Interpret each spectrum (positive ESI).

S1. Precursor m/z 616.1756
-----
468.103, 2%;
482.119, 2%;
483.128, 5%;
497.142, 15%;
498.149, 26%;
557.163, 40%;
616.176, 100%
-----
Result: Not annotated. Retention 6.2 min.

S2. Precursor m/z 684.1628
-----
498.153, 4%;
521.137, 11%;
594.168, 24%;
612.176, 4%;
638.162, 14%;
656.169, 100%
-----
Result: No confident match or formula. Retention 6.2 min.

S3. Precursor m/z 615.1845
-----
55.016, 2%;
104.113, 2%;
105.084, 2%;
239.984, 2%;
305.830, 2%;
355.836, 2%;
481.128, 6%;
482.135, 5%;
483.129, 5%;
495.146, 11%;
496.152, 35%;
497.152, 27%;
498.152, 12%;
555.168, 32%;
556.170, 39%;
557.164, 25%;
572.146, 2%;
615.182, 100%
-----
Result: No confident match or formula. Retention 6.2 min.

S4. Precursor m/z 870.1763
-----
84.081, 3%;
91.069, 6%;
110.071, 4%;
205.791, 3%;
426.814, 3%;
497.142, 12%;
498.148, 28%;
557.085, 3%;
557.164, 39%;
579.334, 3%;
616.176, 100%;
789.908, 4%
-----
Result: No confident match or formula. Retention 6.2 min.

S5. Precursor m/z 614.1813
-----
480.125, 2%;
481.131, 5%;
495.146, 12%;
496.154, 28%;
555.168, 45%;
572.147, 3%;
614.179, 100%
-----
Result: Not annotated. Retention 6.2 min.

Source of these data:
Species: Mus musculus
Instrument: Q Exactive
Run details: material: blood serum; extract: 70% methanol
Study: BAAT knockout mouse metabolome
Tags: Mouse, bile acid, BAAT
Accession: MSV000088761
